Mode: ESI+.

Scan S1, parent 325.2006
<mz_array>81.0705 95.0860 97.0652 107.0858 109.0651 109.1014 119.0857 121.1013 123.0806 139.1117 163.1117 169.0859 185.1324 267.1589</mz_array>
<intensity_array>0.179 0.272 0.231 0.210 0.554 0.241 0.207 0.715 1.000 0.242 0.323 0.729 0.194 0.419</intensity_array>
<label>"C6H9+" "C7H11+" "C6H9O+" "C8H11+" "C7H9O+" "C8H13+" "C9H11+" "" "" "C9H15O+ (C9H14O4 lost)" "C11H15O+ (C7H14O4 lost)" "C9H13O3+ (C9H16O2 lost)" "" "C15H23O4+ (C3H6O lost)"</label>
Assignment: Composition C18H29O5+; not identified further. Estimated probability 0.99. Observed at 508 s.

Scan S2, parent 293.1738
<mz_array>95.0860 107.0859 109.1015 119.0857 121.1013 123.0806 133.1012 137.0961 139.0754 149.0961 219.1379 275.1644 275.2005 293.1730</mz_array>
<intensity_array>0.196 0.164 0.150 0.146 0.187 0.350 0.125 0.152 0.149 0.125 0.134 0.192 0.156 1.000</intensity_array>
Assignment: Unknown. Observed at 510 s.

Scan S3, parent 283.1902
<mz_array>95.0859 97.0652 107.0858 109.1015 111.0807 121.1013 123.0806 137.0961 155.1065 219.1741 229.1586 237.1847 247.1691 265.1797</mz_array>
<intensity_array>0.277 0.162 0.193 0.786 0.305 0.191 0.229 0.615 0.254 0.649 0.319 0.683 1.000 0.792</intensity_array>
<label>"C7H11+ (C9H16O4 lost)" "C6H9O+ (C10H18O3 lost)" "C8H11+ (C8H16O4 lost)" "C8H13+ (C8H14O4 lost)" "C7H11O+ (C9H16O3 lost)" "" "" "" "C9H15O2+ (C7H12O2 lost)" "C15H23O+ (CH2O2 + H2O lost)" "C16H21O+ (3 H2O lost)" "C15H25O2+ (CH2O2 lost)" "C16H23O2+ (2 H2O lost)" "C16H25O3+ (H2O lost)"</label>
Assignment: Composition C16H27O4+; not identified further. Estimated probability 1.00. Observed at 511 s.

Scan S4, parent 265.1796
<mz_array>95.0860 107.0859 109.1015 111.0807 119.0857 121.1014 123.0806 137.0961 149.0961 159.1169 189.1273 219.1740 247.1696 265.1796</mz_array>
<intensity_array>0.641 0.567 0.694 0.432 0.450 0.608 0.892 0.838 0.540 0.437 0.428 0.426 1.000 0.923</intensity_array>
<label>"C7H11+ (C9H14O3 lost)" "C8H11+ (C8H14O3 lost)" "C8H13+ (C8H12O3 lost)" "C7H11O+ (C9H14O2 lost)" "C9H11+ (C7H14O3 lost)" "" "" "" "" "C12H15+ (C4H10O3 lost)" "C13H17O+ (C3H8O2 lost)" "C15H23O+ (CH2O2 lost)" "C16H23O2+ (H2O lost)" "C16H25O3+ precursor"</label>
Assignment: Composition C16H25O3+; not identified further. Estimated probability 0.99. Observed at 511 s.

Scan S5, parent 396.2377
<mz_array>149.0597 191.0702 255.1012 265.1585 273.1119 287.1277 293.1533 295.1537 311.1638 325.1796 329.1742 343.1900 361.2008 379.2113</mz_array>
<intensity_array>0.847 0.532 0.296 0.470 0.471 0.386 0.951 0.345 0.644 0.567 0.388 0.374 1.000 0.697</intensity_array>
<label>"C9H9O2+" "C11H11O3+" "" "C19H21O+ (C2H13NO5 lost)" "" "" "" "C16H23O5+ (C5H11NO lost)" "" "" "" "" "C21H29O5+ (H2O + NH3 lost)" "C21H31O6+ (NH3 lost)"</label>
Assignment: Ion C21H34NO6+, likely [M+NH4]+ of C21H30O6; structure open. Estimated probability 0.99. Observed at 516 s.

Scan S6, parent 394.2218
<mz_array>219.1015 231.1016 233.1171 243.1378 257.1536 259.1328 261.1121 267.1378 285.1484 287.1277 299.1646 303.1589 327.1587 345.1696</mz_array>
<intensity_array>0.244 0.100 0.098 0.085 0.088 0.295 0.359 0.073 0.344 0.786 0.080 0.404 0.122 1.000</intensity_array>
<label>"C13H15O3+ (C8H17NO3 lost)" "C14H15O3+ (C7H17NO3 lost)" "C14H17O3+ (C7H15NO3 lost)" "C16H19O2+ (C5H13NO4 lost)" "C17H21O2+ (C4H11NO4 lost)" "C16H19O3+ (C5H13NO3 lost)" "C15H17O4+ (C6H15NO2 lost)" "C18H19O2+ (C3H13NO4 lost)" "C18H21O3+ (C3H11NO3 lost)" "" "C19H23O3+ (C2H9NO3 lost)" "C18H23O4+ (C3H9NO2 lost)" "" "C20H25O5+ (CH7NO lost)"</label>
Assignment: Ion C21H32NO6+, likely [M+NH4]+ of C21H28O6; structure open. Estimated probability 0.97. Observed at 516 s.

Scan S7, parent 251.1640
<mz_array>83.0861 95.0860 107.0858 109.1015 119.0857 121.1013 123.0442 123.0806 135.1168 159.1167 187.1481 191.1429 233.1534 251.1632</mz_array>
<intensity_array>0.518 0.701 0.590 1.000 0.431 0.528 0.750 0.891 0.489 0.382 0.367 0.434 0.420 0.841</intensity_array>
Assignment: Unknown. Observed at 516 s.

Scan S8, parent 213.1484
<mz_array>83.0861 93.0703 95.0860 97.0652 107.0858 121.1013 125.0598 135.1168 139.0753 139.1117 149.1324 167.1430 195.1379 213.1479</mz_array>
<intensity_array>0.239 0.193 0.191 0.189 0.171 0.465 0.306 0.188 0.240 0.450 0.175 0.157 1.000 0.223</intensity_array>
<label>"C6H11+ (C6H10O3 lost)" "C7H9+ (C5H12O3 lost)" "C7H11+ (C5H10O3 lost)" "C6H9O+ (C6H12O2 lost)" "C8H11+ (C4H10O3 lost)" "" "C7H9O2+ (C5H12O lost)" "" "C8H11O2+ (C4H10O lost)" "C9H15O+ (C3H6O2 lost)" "C11H17+ (CH2O2 + H2O lost)" "C11H19O+ (CH2O2 lost)" "C12H19O2+ (H2O lost)" "C12H21O3+ precursor"</label>
Assignment: Ion C12H21O3+, likely [M+H]+ of C12H20O3; structure open. Estimated probability 0.95. Observed at 520 s.

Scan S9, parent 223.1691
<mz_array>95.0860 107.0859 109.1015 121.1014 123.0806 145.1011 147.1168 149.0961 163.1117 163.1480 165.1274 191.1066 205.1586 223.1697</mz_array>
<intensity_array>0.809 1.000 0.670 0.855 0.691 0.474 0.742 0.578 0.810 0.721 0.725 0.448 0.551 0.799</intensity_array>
<label>"C7H11+ (C7H12O2 lost)" "C8H11+ (C6H12O2 lost)" "C8H13+ (C6H10O2 lost)" "" "" "C11H13+ (C3H10O2 lost)" "C11H15+ (C3H8O2 lost)" "" "C11H15O+ (C3H8O lost)" "C12H19+ (C2H4O2 lost)" "C11H17O+ (C3H6O lost)" "" "C14H21O+ (H2O lost)" "C14H23O2+ precursor"</label>
Assignment: Composition C14H23O2+; not identified further. Estimated probability 1.00. Observed at 521 s.

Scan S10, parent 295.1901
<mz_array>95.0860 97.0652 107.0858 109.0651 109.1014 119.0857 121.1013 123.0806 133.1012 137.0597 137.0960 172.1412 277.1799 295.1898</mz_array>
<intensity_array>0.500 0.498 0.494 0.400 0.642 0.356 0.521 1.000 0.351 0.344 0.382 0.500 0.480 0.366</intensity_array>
<label>"C7H11+" "C6H9O+ (C11H18O3 lost)" "C8H11+ (C9H16O4 lost)" "C7H9O+ (C10H18O3 lost)" "C8H13+ (C9H14O4 lost)" "C9H11+ (C8H16O4 lost)" "" "" "" "C8H9O2+ (C9H18O2 lost)" "" "" "C17H25O3+ (H2O lost)" "C17H27O4+ precursor"</label>
Assignment: Composition C17H27O4+; not identified further. Estimated probability 0.99. Observed at 524 s.

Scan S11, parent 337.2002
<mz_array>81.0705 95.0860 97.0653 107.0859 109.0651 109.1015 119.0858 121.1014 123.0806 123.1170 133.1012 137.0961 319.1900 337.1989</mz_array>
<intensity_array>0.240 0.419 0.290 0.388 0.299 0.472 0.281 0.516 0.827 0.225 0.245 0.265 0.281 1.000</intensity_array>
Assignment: Unknown. Observed at 525 s.

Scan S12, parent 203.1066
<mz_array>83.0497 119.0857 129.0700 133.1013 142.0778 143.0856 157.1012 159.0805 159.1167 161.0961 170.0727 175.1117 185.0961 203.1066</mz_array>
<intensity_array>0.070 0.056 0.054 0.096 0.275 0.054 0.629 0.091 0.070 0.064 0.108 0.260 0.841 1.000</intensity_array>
<label>"C5H7O+ (C8H8O lost)" "C9H11+ (C4H4O2 lost)" "C10H9+ (C3H6O2 lost)" "" "C11H10+•" "C11H11+ (C2H4O2 lost)" "C12H13+ (CH2O2 lost)" "C11H11O+ (C2H4O lost)" "C12H15+ (CO2 lost)" "C11H13O+ (C2H2O lost)" "C12H10O+•" "C12H15O+ (CO lost)" "C13H13O+ (H2O lost)" "C13H15O2+ precursor"</label>
Assignment: Composition C13H15O2+; not identified further. Estimated probability 0.99. Observed at 527 s.

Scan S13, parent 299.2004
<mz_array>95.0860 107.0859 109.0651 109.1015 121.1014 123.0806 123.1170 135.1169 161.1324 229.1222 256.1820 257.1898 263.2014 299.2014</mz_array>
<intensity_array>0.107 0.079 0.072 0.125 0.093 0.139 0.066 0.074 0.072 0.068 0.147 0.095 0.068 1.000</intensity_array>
<label>"C7H11+" "C8H11+ (C12H16O2 lost)" "C7H9O+ (C13H18O lost)" "C8H13+ (C12H14O2 lost)" "" "" "C9H15+ (C11H12O2 lost)" "" "C12H17+ (C8H10O2 lost)" "C15H17O2+ (C5H10 lost)" "C18H24O+•" "C18H25O+ (C2H2O lost)" "" "C20H27O2+ precursor"</label>
Assignment: Composition C20H27O2+; not identified further. Estimated probability 0.99. Observed at 528 s.

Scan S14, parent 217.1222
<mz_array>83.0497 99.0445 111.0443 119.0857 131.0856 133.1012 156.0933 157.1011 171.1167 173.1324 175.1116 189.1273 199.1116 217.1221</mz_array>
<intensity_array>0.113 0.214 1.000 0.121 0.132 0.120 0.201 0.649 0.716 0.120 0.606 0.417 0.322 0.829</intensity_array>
<label>"C5H7O+ (C9H10O lost)" "C5H7O2+ (C9H10 lost)" "C6H7O2+ (C8H10 lost)" "C9H11+ (C5H6O2 lost)" "C10H11+ (C4H6O2 lost)" "" "C12H12+•" "C12H13+ (C2H4O2 lost)" "C13H15+ (CH2O2 lost)" "C13H17+ (CO2 lost)" "C12H15O+ (C2H2O lost)" "C13H17O+ (CO lost)" "C14H15O+ (H2O lost)" "C14H17O2+ precursor"</label>
Assignment: Composition C14H17O2+; not identified further. Estimated probability 1.00. Observed at 532 s.

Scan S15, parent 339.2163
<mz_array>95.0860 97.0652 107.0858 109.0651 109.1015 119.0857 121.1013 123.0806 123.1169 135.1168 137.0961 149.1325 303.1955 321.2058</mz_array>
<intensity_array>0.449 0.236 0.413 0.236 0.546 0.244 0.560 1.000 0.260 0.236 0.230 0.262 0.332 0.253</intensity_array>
<label>"C7H11+" "C6H9O+" "C8H11+" "C7H9O+" "C8H13+" "C9H11+" "" "" "C9H15+" "" "" "C11H17+ (C8H14O5 lost)" "C19H27O3+ (2 H2O lost)" "C19H29O4+ (H2O lost)"</label>
Assignment: Composition C19H31O5+; not identified further. Estimated probability 0.99. Observed at 532 s.

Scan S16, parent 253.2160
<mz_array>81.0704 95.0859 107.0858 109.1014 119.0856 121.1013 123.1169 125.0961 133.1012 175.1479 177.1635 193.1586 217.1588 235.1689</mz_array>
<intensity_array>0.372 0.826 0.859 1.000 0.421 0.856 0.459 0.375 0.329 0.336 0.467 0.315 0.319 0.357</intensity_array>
<label>"C6H9+ (C10H20O2 lost)" "C7H11+ (C9H18O2 lost)" "C8H11+ (C8H18O2 lost)" "C8H13+ (C8H16O2 lost)" "C9H11+ (C7H18O2 lost)" "" "C9H15+ (C7H14O2 lost)" "C8H13O+ (C8H16O lost)" "" "C13H19+ (C3H10O2 lost)" "C13H21+ (C3H8O2 lost)" "C13H21O+ (C3H8O lost)" "" ""</label>
Assignment: Composition C16H29O2+; not identified further. Estimated probability 1.00. Observed at 533 s.

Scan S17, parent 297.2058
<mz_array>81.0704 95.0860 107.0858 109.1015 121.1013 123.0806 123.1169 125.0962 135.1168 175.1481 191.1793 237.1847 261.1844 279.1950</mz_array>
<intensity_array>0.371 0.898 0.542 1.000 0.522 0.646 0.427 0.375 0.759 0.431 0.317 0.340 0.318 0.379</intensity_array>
<label>"C6H9+" "C7H11+" "C8H11+ (C9H18O4 lost)" "C8H13+ (C9H16O4 lost)" "" "" "C9H15+ (C8H14O4 lost)" "C8H13O+ (C9H16O3 lost)" "" "C13H19+ (C4H10O4 lost)" "C14H23+ (C3H6O4 lost)" "C15H25O2+ (C2H4O2 lost)" "" ""</label>
Assignment: Composition C17H29O4+; not identified further. Estimated probability 0.97. Observed at 535 s.

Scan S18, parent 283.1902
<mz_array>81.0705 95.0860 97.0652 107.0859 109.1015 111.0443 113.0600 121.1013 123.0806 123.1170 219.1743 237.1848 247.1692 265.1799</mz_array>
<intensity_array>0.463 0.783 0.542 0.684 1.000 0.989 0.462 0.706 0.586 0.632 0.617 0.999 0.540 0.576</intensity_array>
<label>"C6H9+" "C7H11+ (C9H16O4 lost)" "C6H9O+ (C10H18O3 lost)" "C8H11+ (C8H16O4 lost)" "C8H13+ (C8H14O4 lost)" "C6H7O2+ (C10H20O2 lost)" "C6H9O2+ (C10H18O2 lost)" "" "" "C9H15+ (C7H12O4 lost)" "C15H23O+ (CH2O2 + H2O lost)" "C15H25O2+ (CH2O2 lost)" "C16H23O2+ (2 H2O lost)" "C16H25O3+ (H2O lost)"</label>
Assignment: Composition C16H27O4+; not identified further. Estimated probability 1.00. Observed at 535 s.

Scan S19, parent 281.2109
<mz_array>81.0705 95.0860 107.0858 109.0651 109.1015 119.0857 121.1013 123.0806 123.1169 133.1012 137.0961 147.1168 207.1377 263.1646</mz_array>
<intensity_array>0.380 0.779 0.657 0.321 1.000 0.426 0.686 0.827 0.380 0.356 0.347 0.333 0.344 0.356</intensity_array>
<label>"C6H9+" "C7H11+ (C10H18O3 lost)" "C8H11+ (C9H18O3 lost)" "C7H9O+ (C10H20O2 lost)" "C8H13+ (C9H16O3 lost)" "C9H11+ (C8H18O3 lost)" "" "" "C9H15+ (C8H14O3 lost)" "" "" "C11H15+ (C6H14O3 lost)" "C13H19O2+ (C4H10O lost)" ""</label>
Assignment: Composition C17H29O3+; not identified further. Estimated probability 0.99. Observed at 536 s.

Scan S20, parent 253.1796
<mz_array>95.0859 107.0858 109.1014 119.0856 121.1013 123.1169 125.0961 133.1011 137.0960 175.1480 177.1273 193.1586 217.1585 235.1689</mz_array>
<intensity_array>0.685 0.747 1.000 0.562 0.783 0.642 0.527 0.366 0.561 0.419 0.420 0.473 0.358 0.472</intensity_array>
<label>"C7H11+ (C8H14O3 lost)" "C8H11+ (C7H14O3 lost)" "C8H13+ (C7H12O3 lost)" "C9H11+ (C6H14O3 lost)" "" "C9H15+ (C6H10O3 lost)" "C8H13O+ (C7H12O2 lost)" "" "" "C13H19+ (C2H6O3 lost)" "C12H17O+ (C3H8O2 lost)" "C13H21O+ (C2H4O2 lost)" "C15H21O+ (2 H2O lost)" "C15H23O2+ (H2O lost)"</label>
Assignment: Composition C15H25O3+; not identified further. Estimated probability 1.00. Observed at 537 s.

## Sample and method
Source given for the study: environmental samples
Mass spectrometer: Q Exactive
Material: seawater dissolved organic matter
Extract: PPL solid-phase extraction
Project: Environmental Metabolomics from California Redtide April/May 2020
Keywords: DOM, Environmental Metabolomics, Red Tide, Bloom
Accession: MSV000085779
